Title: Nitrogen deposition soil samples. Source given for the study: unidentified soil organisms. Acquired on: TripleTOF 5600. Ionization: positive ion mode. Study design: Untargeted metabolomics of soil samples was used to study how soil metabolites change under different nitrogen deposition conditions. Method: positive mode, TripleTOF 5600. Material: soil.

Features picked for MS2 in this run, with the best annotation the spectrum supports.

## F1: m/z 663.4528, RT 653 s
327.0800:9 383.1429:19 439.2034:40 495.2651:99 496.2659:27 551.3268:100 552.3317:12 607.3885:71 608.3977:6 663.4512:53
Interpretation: Putatively Tris(2,4-di-tert-butylphenyl)phosphate (C42H63O4P, [M+H]+): CC(C)(C)c1ccc(OP(=O)(Oc2ccc(C(C)(C)C)cc2C(C)(C)C)Oc2ccc(C(C)(C)C)cc2C(C)(C)C)c(C(C)(C)C)c1.
Assigned peaks: m/z 383.1429 C22H24O4P+; m/z 439.2034 C26H32O4P+; m/z 495.2651 C30H40O4P+ loss of C12H24; m/z 551.3268 C34H48O4P+ loss of C8H16; m/z 607.3885 C38H56O4P+ loss of C4H8; m/z 663.4512 precursor

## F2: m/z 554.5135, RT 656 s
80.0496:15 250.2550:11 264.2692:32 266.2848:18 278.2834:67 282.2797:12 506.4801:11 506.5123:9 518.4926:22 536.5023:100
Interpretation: Composition C34H68NO4+; not identified further. Confidence 0.99.
Assigned peaks: m/z 80.0496 C5H6N+; m/z 250.2550 C17H32N+; m/z 264.2692 C18H34N+; m/z 266.2848 C18H36N+; m/z 278.2834 C19H36N+; m/z 282.2797 C18H36NO+; m/z 518.4926 C34H64NO2+ loss of 2 H2O; m/z 536.5023 C34H66NO3+ loss of H2O

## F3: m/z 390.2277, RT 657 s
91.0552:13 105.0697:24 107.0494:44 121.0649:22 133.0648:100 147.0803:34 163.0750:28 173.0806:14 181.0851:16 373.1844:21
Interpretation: Composition C22H32NO5+; not identified further. Confidence 0.99.
Assigned peaks: m/z 91.0552 C7H7+; m/z 105.0697 C8H9+; m/z 107.0494 C7H7O+; m/z 121.0649 C8H9O+; m/z 133.0648 C9H9O+; m/z 147.0803 C10H11O+; m/z 163.0750 C10H11O2+; m/z 173.0806 C8H13O4+; m/z 181.0851 C10H13O3+

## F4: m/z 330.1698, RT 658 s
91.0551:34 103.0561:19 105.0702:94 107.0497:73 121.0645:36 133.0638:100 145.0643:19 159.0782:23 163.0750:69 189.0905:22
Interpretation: Composition C19H24NO4+; not identified further. Class: Benzene and substituted derivatives. Confidence 1.00.
Assigned peaks: m/z 91.0551 C7H7+; m/z 103.0561 C8H7+; m/z 105.0702 C8H9+; m/z 107.0497 C7H7O+; m/z 121.0645 C8H9O+; m/z 133.0638 C9H9O+ loss of C10H15NO3; m/z 145.0643 C10H9O+ loss of C9H15NO3; m/z 163.0750 C10H11O2+ loss of C9H13NO2; m/z 189.0905 C12H13O2+ loss of C7H11NO2

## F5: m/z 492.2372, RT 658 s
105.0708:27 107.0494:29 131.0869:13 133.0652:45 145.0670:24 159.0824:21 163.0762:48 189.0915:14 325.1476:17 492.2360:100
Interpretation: Composition C29H34NO6+; not identified further. Confidence 0.99.
Assigned peaks: m/z 105.0708 C8H9+; m/z 107.0494 C7H7O+; m/z 131.0869 C10H11+; m/z 133.0652 C9H9O+; m/z 159.0824 C11H11O+; m/z 163.0762 C10H11O2+; m/z 189.0915 C12H13O2+; m/z 492.2360 precursor
